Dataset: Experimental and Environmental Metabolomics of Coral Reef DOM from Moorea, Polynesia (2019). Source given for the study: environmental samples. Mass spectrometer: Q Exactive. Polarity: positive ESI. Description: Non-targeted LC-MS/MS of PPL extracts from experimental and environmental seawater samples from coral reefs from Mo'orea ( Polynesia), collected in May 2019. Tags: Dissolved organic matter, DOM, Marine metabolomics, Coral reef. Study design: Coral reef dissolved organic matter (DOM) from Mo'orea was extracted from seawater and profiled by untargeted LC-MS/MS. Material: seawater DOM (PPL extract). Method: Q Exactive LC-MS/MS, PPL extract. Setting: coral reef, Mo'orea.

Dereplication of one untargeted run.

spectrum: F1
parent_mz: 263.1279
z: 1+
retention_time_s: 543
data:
  107.086: 15  # C8H11+
  119.086: 17  # C9H11+
  137.023: 85  # C7H5O3+
  149.096: 14  # C10H13O+
  161.096: 15  # C11H13O+
  163.112: 18  # C11H15O+
  175.112: 16  # C12H15O+ loss of C3H4O3
  189.091: 17  # C12H13O2+ loss of C3H6O2
  203.107: 19  # C13H15O2+ loss of C2H4O2
  217.159: 17
  221.117: 100  # C13H17O3+ loss of C2H2O
  227.143: 14
  245.154: 63
  263.128: 45  # C15H19O4+ precursor
-> Ion formula C15H19O4+; adduct and structure open. Estimated probability 1.00.

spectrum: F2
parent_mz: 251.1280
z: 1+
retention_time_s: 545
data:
  87.044: 9
  107.086: 8  # C8H11+
  109.065: 7  # C7H9O+
  109.101: 9
  135.080: 7  # C9H11O+
  137.096: 25  # C9H13O+
  149.096: 9  # C10H13O+
  151.076: 10  # C9H11O2+
  163.075: 25  # C10H11O2+ loss of C4H8O2
  191.143: 7
  205.122: 100  # C13H17O2+ loss of CH2O2
  233.117: 95  # C14H17O3+ loss of H2O
  233.152: 13
  251.128: 8  # C14H19O4+ precursor
-> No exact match. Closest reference: a known compound, CC(C(=O)O)=C1CCC2(C)CCC(=O)C(C)C2C1=O ([M+H]+ 265.1434), shifted by -14.0157 (-CH2). Formula C14H18O4, [M+H]+. Treat the relationship as a lead only.

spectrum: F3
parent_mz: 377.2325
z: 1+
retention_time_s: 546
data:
  81.070: 100  # C6H9+
  93.070: 75  # C7H9+
  95.086: 88  # C7H11+
  105.070: 74  # C8H9+
  107.086: 82  # C8H11+
  109.065: 65  # C7H9O+
  109.101: 91  # C8H13+
  119.086: 82  # C9H11+
  133.101: 88  # C10H13+
  137.060: 71  # C8H9O2+
  145.101: 74  # C11H13+
  147.117: 62  # C11H15+
  149.096: 66  # C10H13O+
  377.233: 84  # C22H33O5+ precursor
-> Ion C22H33O5+; neutral C22H32O5, RDBE 7; structure open.

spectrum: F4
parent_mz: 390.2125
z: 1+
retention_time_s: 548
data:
  83.049: 11  # C5H7O+
  85.029: 4  # C4H5O2+
  93.070: 2
  95.086: 4  # C7H11+
  101.060: 16  # C5H9O2+
  111.044: 50  # C6H7O2+
  129.055: 20  # C6H9O3+
  141.091: 3
  147.065: 5  # C6H11O4+
  169.086: 16  # C9H13O3+
  187.097: 95  # C9H15O4+
  227.128: 13  # C12H19O4+
  245.139: 9  # C12H21O5+
  373.186: 100  # C18H29O8+ loss of NH3
-> Ion formula C18H32NO8+; adduct and structure open. Class: Carboxylic acids and derivatives. Estimated probability 1.00.

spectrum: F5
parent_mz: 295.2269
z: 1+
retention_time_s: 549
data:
  81.070: 37  # C6H9+
  93.070: 34  # C7H9+
  95.086: 37  # C7H11+
  107.086: 31  # C8H11+
  109.101: 30  # C8H13+
  119.086: 28  # C9H11+
  121.101: 32
  129.055: 29  # C6H9O3+
  137.060: 28  # C8H9O2+
  149.096: 27  # C10H13O+
  151.112: 27  # C10H15O+
  277.180: 28
  277.216: 79  # C18H29O2+ loss of H2O
  295.226: 100  # C18H31O3+ precursor
-> Ion formula C18H31O3+; adduct and structure open. Estimated probability 1.00.

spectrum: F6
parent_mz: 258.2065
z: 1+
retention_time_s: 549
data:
  81.070: 11  # C6H9+
  83.086: 8  # C6H11+
  93.070: 5  # C7H9+
  95.086: 10  # C7H11+
  97.101: 6  # C7H13+
  107.086: 9  # C8H11+
  121.101: 8
  163.148: 24  # C12H19+ loss of C2H9NO3
  173.133: 9  # C13H17+ loss of CH11NO3
  180.175: 28  # C12H22N+ loss of C2H6O3
  181.159: 11  # C12H21O+ loss of C2H7NO2
  198.185: 4  # C12H24NO+ loss of C2H4O2
  208.170: 13  # C13H22NO+ loss of CH6O2
  226.180: 100  # C13H24NO2+ loss of CH4O
-> Ion formula C14H28NO3+; adduct and structure open. Class: Fatty Acyls. Estimated probability 1.00.

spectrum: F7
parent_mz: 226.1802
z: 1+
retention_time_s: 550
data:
  81.070: 29  # C6H9+
  83.086: 22  # C6H11+
  91.054: 11  # C7H7+
  93.070: 11  # C7H9+
  95.086: 23  # C7H11+
  97.101: 16  # C7H13+
  107.086: 21  # C8H11+
  121.101: 17
  163.148: 35  # C12H19+ loss of CH5NO2
  173.133: 10  # C13H17+ loss of 2 H2O + NH3
  180.175: 78  # C12H22N+ loss of CH2O2
  181.159: 12  # C12H21O+ loss of CH3NO
  208.170: 19  # C13H22NO+ loss of H2O
  226.180: 100  # C13H24NO2+ precursor
-> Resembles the [M+H-H2O]+ spectrum of Brassylic acid (O=C(O)CCCCCCCCCCCC(=O)O, m/z 227.1642); the precursor differs by +HN -O. That gives C13H24NO2+. Likely change: O replaced by NH (such as acid to amide). The formula is firmer than the structure. May be an in-source fragment of F6.

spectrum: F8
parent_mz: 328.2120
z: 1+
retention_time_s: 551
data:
  107.085: 11  # C8H11+
  149.096: 36  # C10H13O+
  191.107: 15
  201.164: 22  # C15H21+
  215.143: 12  # C15H19O+
  219.102: 12
  229.159: 59  # C16H21O+ loss of CH9NO4
  233.117: 10  # C14H17O3+ loss of C3H13NO2
  247.169: 39  # C16H23O2+ loss of CH7NO3
  257.154: 28  # C17H21O2+ loss of H9NO3
  265.180: 9  # C16H25O3+ loss of CH5NO2
  275.164: 100  # C17H23O3+ loss of 2 H2O + NH3
  293.175: 70  # C17H25O4+ loss of H2O + NH3
  311.185: 38  # C17H27O5+ loss of NH3
-> Likely formula C17H26O5 ([M+NH4]+, ion C17H30NO5+). Estimated probability 1.00.

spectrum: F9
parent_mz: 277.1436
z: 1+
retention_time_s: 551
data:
  93.070: 15  # C7H9+
  149.023: 22  # C8H5O3+
  165.091: 28  # C10H13O2+
  189.091: 27  # C12H13O2+ loss of C4H8O2
  189.127: 18  # C13H17O+ loss of C3H4O3
  203.107: 26  # C13H15O2+ loss of C3H6O2
  213.128: 16  # C15H17O+ loss of CH2O2 + H2O
  215.107: 24  # C14H15O2+ loss of C2H6O2
  217.122: 83  # C14H17O2+ loss of C2H4O2
  231.138: 100  # C15H19O2+ loss of CH2O2
  235.169: 20
  241.122: 37  # C16H17O2+ loss of 2 H2O
  259.133: 77  # C16H19O3+ loss of H2O
  277.143: 49  # C16H21O4+ precursor
-> Ion formula C16H21O4+; adduct and structure open. Estimated probability 1.00.

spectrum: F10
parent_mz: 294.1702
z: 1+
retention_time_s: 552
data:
  139.075: 8  # C8H11O2+
  151.075: 10  # C9H11O2+
  165.091: 20  # C10H13O2+
  171.138: 7  # C10H19O2+
  189.091: 17  # C12H13O2+
  189.127: 8  # C13H17O+
  203.107: 11  # C13H15O2+ loss of C3H9NO2
  213.128: 10  # C15H17O+ loss of CH7NO3
  215.107: 19  # C14H15O2+ loss of C2H9NO2
  217.122: 15  # C14H17O2+ loss of C2H7NO2
  231.138: 99  # C15H19O2+ loss of CH5NO2
  241.122: 35  # C16H17O2+ loss of 2 H2O + NH3
  259.133: 97  # C16H19O3+ loss of H2O + NH3
  277.144: 100  # C16H21O4+ loss of NH3
-> Likely formula C16H20O4 ([M+NH4]+, ion C16H24NO4+). Estimated probability 0.99.
Structure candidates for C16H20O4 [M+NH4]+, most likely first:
0.24 CC1=C(C)C(=O)C(CCC2(C)CCC(=O)O2)=C(C)C1=O
0.16 CC(=CCC1=C(C)C(=O)C(C)=C(C)C1=O)CCC(=O)O
0.60 other

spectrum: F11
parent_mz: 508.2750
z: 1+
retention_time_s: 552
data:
  83.049: 100  # C5H7O+
  87.044: 13  # C4H7O2+
  101.060: 41  # C5H9O2+
  105.055: 3
  109.101: 3
  155.070: 10  # C8H11O3+
  169.086: 15  # C9H13O3+
  173.081: 6  # C8H13O4+
  183.102: 8  # C10H15O3+
  187.097: 5  # C9H15O4+
  191.091: 4
  201.112: 4  # C10H17O4+
  273.133: 5  # C13H21O6+
  291.144: 3
-> Likely formula C23H38O11 ([M+NH4]+, ion C23H42NO11+). Class: Carboxylic acids and derivatives. Estimated probability 0.98.

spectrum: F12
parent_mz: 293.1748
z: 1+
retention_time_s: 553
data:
  81.070: 64  # C6H9+
  93.070: 57  # C7H9+
  95.086: 75  # C7H11+
  107.086: 67  # C8H11+
  109.065: 55  # C7H9O+
  109.101: 63  # C8H13+
  119.086: 66  # C9H11+
  121.101: 60
  149.096: 71  # C10H13O+
  159.117: 58  # C12H15+
  233.153: 56  # C15H21O2+ loss of C2H4O2
  275.164: 100  # C17H23O3+ loss of H2O
  275.200: 80
  293.175: 99  # C17H25O4+ precursor
-> Ion formula C17H25O4+; adduct and structure open. Estimated probability 0.99.

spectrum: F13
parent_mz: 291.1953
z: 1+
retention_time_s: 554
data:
  107.086: 12  # C8H11+
  119.086: 12  # C9H11+
  133.101: 13  # C10H13+
  137.096: 12  # C9H13O+
  171.117: 11  # C13H15+
  175.112: 18  # C12H15O+
  217.123: 18  # C14H17O2+ loss of C4H10O
  229.159: 13  # C16H21O+ loss of C2H6O2
  231.138: 20  # C15H19O2+ loss of C3H8O
  231.174: 29  # C16H23O+ loss of C2H4O2
  233.117: 21  # C14H17O3+ loss of C4H10
  255.175: 16  # C18H23O+ loss of 2 H2O
  273.185: 100  # C18H25O2+ loss of H2O
  291.195: 41  # C18H27O3+ precursor
-> Likely formula C18H26O3 ([M+H]+, ion C18H27O3+). Estimated probability 0.94.

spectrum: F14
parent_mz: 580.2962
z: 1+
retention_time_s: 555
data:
  83.049: 100  # C5H7O+
  87.044: 21  # C4H7O2+
  101.060: 31  # C5H9O2+
  105.055: 4
  155.070: 32  # C8H11O3+
  169.086: 32  # C9H13O3+
  173.081: 10  # C8H13O4+
  183.102: 3
  187.097: 9  # C9H15O4+
  191.091: 5  # C8H15O5+
  255.123: 4  # C13H19O5+
  259.118: 5  # C12H19O6+
  273.133: 9  # C13H21O6+
  359.170: 4
-> Likely formula C26H42O13 ([M+NH4]+, ion C26H46NO13+). Estimated probability 1.00.

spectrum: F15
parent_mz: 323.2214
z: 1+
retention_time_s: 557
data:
  91.054: 41  # C7H7+
  93.070: 37  # C7H9+
  105.070: 37  # C8H9+
  119.085: 42  # C9H11+
  121.101: 62
  131.085: 35  # C10H11+
  133.101: 100  # C10H13+
  135.117: 41  # C10H15+
  145.101: 31  # C11H13+
  147.117: 72  # C11H15+
  171.117: 33  # C13H15+
  213.164: 84  # C16H21+
  231.174: 76  # C16H23O+ loss of C3H8O3
  323.222: 42  # C19H31O4+ precursor
-> Ion formula C19H31O4+; adduct and structure open. Estimated probability 1.00.

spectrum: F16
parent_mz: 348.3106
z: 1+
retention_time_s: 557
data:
  81.070: 3  # C6H9+
  88.076: 8  # C4H10NO+
  95.086: 3  # C7H11+
  107.086: 3  # C8H11+
  118.086: 43  # C5H12NO2+
  119.086: 3  # C9H11+
  144.102: 6  # C7H14NO2+
  162.113: 15  # C7H16NO3+
  271.170: 3
  285.186: 3
  313.181: 4
  330.302: 4
  331.190: 8
  348.312: 100  # C19H42NO4+ precursor
-> Likely formula C19H41NO4 ([M+H]+, ion C19H42NO4+). Estimated probability 0.94.
Structure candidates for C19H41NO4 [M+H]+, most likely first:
0.22 1-[bis(2-hydroxyethyl)amino]-3-dodecoxypropan-2-ol, CCCCCCCCCCCCOCC(O)CN(CCO)CCO
0.78 other

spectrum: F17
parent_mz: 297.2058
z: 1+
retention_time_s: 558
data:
  107.086: 3
  119.086: 3
  131.086: 4
  145.101: 19  # C11H13+
  159.117: 17  # C12H15+
  163.112: 3
  191.107: 13
  201.164: 21  # C15H21+ loss of C2H8O4
  205.123: 7
  205.159: 18  # C14H21O+ loss of C3H8O3
  219.174: 15  # C15H23O+ loss of C2H6O3
  247.169: 100  # C16H23O2+ loss of CH6O2
  265.180: 2
  279.196: 18  # C17H27O3+ loss of H2O
-> Ion formula C17H29O4+; adduct and structure open. Estimated probability 1.00.

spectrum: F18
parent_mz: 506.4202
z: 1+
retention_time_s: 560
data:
  81.070: 14  # C6H9+
  89.060: 12
  93.070: 14  # C7H9+
  95.049: 11  # C6H7O+
  95.086: 17  # C7H11+
  105.070: 12  # C8H9+
  107.086: 18  # C8H11+
  109.101: 15  # C8H13+
  119.086: 14  # C9H11+
  121.101: 17
  133.101: 15  # C10H13+
  470.400: 19  # C31H52NO2+ loss of 2 H2O
  488.410: 92  # C31H54NO3+ loss of H2O
  506.420: 100  # C31H56NO4+ precursor
-> Ion formula C31H56NO4+; adduct and structure open. Estimated probability 0.90.

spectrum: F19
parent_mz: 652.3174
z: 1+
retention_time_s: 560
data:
  83.049: 64  # C5H7O+
  87.044: 39  # C4H7O2+
  101.060: 16  # C5H9O2+
  105.055: 5  # C4H9O3+
  155.070: 100  # C8H11O3+
  169.086: 23  # C9H13O3+
  173.081: 21  # C8H13O4+
  191.091: 7  # C8H15O5+
  241.107: 8  # C12H17O5+
  255.123: 7  # C13H19O5+
  259.118: 20  # C12H19O6+
  273.133: 9  # C13H21O6+
  345.155: 8  # C16H25O8+
  359.170: 8  # C17H27O8+
-> Likely formula C29H46O15 ([M+NH4]+, ion C29H50NO15+). Class: Carboxylic acids and derivatives. Estimated probability 0.99.

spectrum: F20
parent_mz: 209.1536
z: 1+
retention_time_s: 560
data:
  81.070: 3  # C6H9+
  93.070: 7  # C7H9+
  95.086: 3  # C7H11+
  99.044: 11  # C5H7O2+
  107.086: 5  # C8H11+
  111.081: 4  # C7H11O+ loss of C6H10O
  121.101: 3
  133.101: 6  # C10H13+ loss of C3H8O2
  135.081: 5  # C9H11O+ loss of C4H10O
  149.096: 4  # C10H13O+ loss of C3H8O
  153.091: 14  # C9H13O2+ loss of C4H8
  191.143: 4  # C13H19O+ loss of H2O
  193.122: 4  # C12H17O2+ loss of CH4
  209.154: 100  # C13H21O2+ precursor
-> Ion formula C13H21O2+; adduct and structure open. Estimated probability 1.00.

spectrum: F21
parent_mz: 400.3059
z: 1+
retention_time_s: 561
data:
  79.054: 29  # C6H7+
  81.070: 41  # C6H9+
  91.054: 27  # C7H7+
  93.070: 49  # C7H9+
  95.086: 39  # C7H11+
  107.086: 28  # C8H11+
  119.086: 30  # C9H11+
  121.101: 69
  131.086: 40  # C10H11+
  133.101: 25  # C10H13+
  167.107: 100  # C10H15O2+
  171.117: 26  # C13H15+
  207.138: 24  # C13H19O2+
  329.248: 65  # C22H33O2+ loss of H9NO3
-> Ion formula C22H42NO5+; adduct and structure open. Estimated probability 0.99.

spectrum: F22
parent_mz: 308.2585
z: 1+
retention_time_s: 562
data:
  81.070: 64  # C6H9+
  93.070: 47  # C7H9+
  94.065: 36  # C6H8N+
  95.086: 53  # C7H11+
  105.070: 55  # C8H9+
  107.086: 40  # C8H11+
  110.060: 100  # C6H8NO+
  119.086: 45  # C9H11+
  131.086: 36  # C10H11+
  133.101: 40  # C10H13+
  134.096: 39  # C9H12N+
  146.096: 79  # C10H12N+
  164.107: 93  # C10H14NO+
  290.251: 38
-> Ion formula C19H34NO2+; adduct and structure open. Estimated probability 1.00.

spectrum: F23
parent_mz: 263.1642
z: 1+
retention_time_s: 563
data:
  81.070: 31  # C6H9+
  83.086: 100  # C6H11+
  93.070: 31  # C7H9+
  107.086: 73  # C8H11+
  109.065: 94  # C7H9O+
  111.080: 28  # C7H11O+
  119.086: 25  # C9H11+
  137.060: 37  # C8H9O2+
  139.112: 31  # C9H15O+
  161.096: 25  # C11H13O+
  181.122: 27  # C11H17O2+ loss of C5H6O
  203.143: 32  # C14H19O+ loss of C2H4O2
  245.154: 38  # C16H21O2+ loss of H2O
  263.165: 76  # C16H23O3+ precursor
-> Ion formula C16H23O3+; adduct and structure open. Estimated probability 1.00.

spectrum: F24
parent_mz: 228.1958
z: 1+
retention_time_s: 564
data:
  81.070: 42  # C6H9+
  83.086: 34  # C6H11+
  93.070: 12  # C7H9+
  95.086: 100  # C7H11+
  97.101: 25  # C7H13+
  109.101: 63  # C8H13+
  111.080: 11  # C7H11O+
  119.085: 20  # C9H11+
  133.101: 23  # C10H13+ loss of C3H13NO2
  147.117: 13  # C11H15+ loss of C2H11NO2
  151.148: 11  # C11H19+ loss of C2H7NO2
  175.148: 71  # C13H19+ loss of 2 H2O + NH3
  193.159: 27  # C13H21O+ loss of H2O + NH3
  228.196: 12  # C13H26NO2+ precursor
-> Ion formula C13H26NO2+; adduct and structure open. Class: Fatty Acyls. Estimated probability 1.00.

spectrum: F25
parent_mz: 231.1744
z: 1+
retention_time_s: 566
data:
  105.070: 21  # C8H9+
  109.029: 42
  119.086: 18  # C9H11+
  131.086: 19  # C10H11+
  133.101: 29  # C10H13+ loss of C6H10O
  145.101: 23  # C11H13+ loss of C5H10O
  147.117: 30  # C11H15+ loss of C5H8O
  157.101: 17  # C12H13+ loss of C4H10O
  171.117: 29  # C13H15+ loss of C3H8O
  175.075: 43
  185.133: 18  # C14H17+ loss of C2H6O
  213.128: 40
  213.164: 50  # C16H21+ loss of H2O
  231.175: 100  # C16H23O+ precursor
-> Ion formula C16H23O+; adduct and structure open. Estimated probability 1.00.

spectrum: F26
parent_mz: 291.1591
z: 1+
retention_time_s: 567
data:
  83.086: 12  # C6H11+
  95.086: 13  # C7H11+
  107.086: 16  # C8H11+
  109.028: 100  # C6H5O2+
  119.086: 12  # C9H11+
  123.080: 14  # C8H11O+
  133.101: 12  # C10H13+
  151.075: 33  # C9H11O2+
  161.096: 12  # C11H13O+
  175.075: 16  # C11H11O2+
  189.091: 12  # C12H13O2+
  231.138: 61  # C15H19O2+ loss of C2H4O2
  233.154: 18  # C15H21O2+ loss of C2H2O2
  273.185: 18
-> Ion formula C17H23O4+; adduct and structure open. Estimated probability 1.00.

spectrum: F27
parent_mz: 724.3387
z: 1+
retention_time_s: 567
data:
  83.049: 2
  87.044: 23  # C4H7O2+
  105.055: 3
  155.070: 100  # C8H11O3+
  173.081: 13  # C8H13O4+
  191.091: 4  # C8H15O5+
  241.107: 13  # C12H17O5+
  259.118: 20  # C12H19O6+
  277.128: 5  # C12H21O7+
  327.144: 2
  345.155: 15  # C16H25O8+
  363.165: 2
  431.191: 4
  449.201: 2
-> Likely formula C32H50O17 ([M+NH4]+, ion C32H54NO17+). Class: Carboxylic acids and derivatives. Estimated probability 1.00.
Structure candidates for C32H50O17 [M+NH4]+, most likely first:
0.24 CC(O)CC(=O)OC(C)CC(=O)OC(C)CC(=O)OC(C)CC(=O)OC(C)CC(=O)OC(C)CC(=O)OC(C)CC(=O)OC(C)CC(=O)O (in silico)
0.76 other

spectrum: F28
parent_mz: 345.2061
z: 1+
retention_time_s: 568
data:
  81.070: 18  # C6H9+
  93.070: 16  # C7H9+
  95.086: 17  # C7H11+
  105.070: 20  # C8H9+
  107.086: 19  # C8H11+
  109.101: 13  # C8H13+
  119.086: 17  # C9H11+
  121.101: 16
  133.101: 13  # C10H13+
  145.101: 13  # C11H13+
  159.117: 12  # C12H15+
  165.091: 74  # C10H13O2+
  327.195: 18  # C21H27O3+ loss of H2O
  345.206: 100  # C21H29O4+ precursor
-> Ion formula C21H29O4+; adduct and structure open. Estimated probability 1.00.

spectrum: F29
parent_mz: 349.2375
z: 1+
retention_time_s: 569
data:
  81.070: 100  # C6H9+
  93.070: 88  # C7H9+
  95.086: 100  # C7H11+
  105.070: 95  # C8H9+
  107.086: 95  # C8H11+
  109.101: 65  # C8H13+
  119.086: 87  # C9H11+
  121.101: 77
  131.086: 70  # C10H11+
  133.101: 86  # C10H13+
  145.101: 73  # C11H13+
  147.117: 62  # C11H15+
  159.117: 59  # C12H15+
  331.191: 86
-> Likely formula C21H32O4 ([M+H]+, ion C21H33O4+). Estimated probability 0.88.

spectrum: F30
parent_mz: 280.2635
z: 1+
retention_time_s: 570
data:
  79.054: 6  # C6H7+
  81.070: 10  # C6H9+
  82.065: 4  # C5H8N+
  83.086: 5  # C6H11+
  91.054: 4  # C7H7+
  93.070: 6  # C7H9+
  95.086: 11  # C7H11+
  107.086: 3  # C8H11+
  109.101: 5  # C8H13+
  119.086: 3  # C9H11+
  121.101: 4
  250.253: 10  # C17H32N+ loss of CH2O
  262.253: 6  # C18H32N+ loss of H2O
  280.264: 100  # C18H34NO+ precursor
-> Ion formula C18H34NO+; adduct and structure open. Estimated probability 0.98.

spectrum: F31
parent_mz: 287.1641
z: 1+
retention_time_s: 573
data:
  107.086: 19  # C8H11+
  109.065: 21  # C7H9O+
  119.086: 23  # C9H11+
  121.101: 27
  133.101: 19  # C10H13+
  149.060: 24  # C9H9O2+
  149.096: 42  # C10H13O+
  157.101: 19  # C12H13+
  159.117: 23  # C12H15+
  187.112: 38  # C13H15O+
  227.143: 25  # C16H19O+ loss of C2H4O2
  229.123: 100  # C15H17O2+ loss of C3H6O
  269.155: 48  # C18H21O2+ loss of H2O
  287.165: 93  # C18H23O3+ precursor
-> Ion formula C18H23O3+; adduct and structure open. Estimated probability 1.00.

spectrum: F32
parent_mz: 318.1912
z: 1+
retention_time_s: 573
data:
  107.085: 18  # C8H11+
  113.060: 47  # C6H9O2+
  121.101: 34
  135.080: 12  # C9H11O+
  149.096: 92  # C10H13O+
  163.075: 20  # C10H11O2+
  177.091: 92
  181.122: 27  # C11H17O2+
  191.107: 18  # C12H15O2+
  209.117: 100  # C12H17O3+
  237.112: 77  # C13H17O4+ loss of C2H11NO2
  241.143: 43  # C13H21O4+ loss of C2H7NO2
  269.138: 85  # C14H21O5+ loss of CH7NO
  270.279: 14
-> Likely formula C15H24O6 ([M+NH4]+, ion C15H28NO6+). Estimated probability 0.99.

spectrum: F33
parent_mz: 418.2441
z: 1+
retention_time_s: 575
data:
  83.049: 5  # C5H7O+
  101.060: 21  # C5H9O2+
  107.086: 1
  111.044: 48  # C6H7O2+
  119.086: 2
  129.055: 53  # C6H9O3+
  147.065: 28  # C6H11O4+
  183.102: 27  # C10H15O3+
  201.112: 100  # C10H17O4+
  255.159: 6  # C14H23O4+
  311.149: 3
  329.160: 11
  383.219: 3
  401.218: 26  # C20H33O8+ loss of NH3
-> Tentative: (AA-BD)2 cylic (C20H32O8, [M+NH4]+), C1CCCOC(=O)CCCCC(=O)OCCCCOC(=O)CCCCC(=O)O1, or a close isomer.
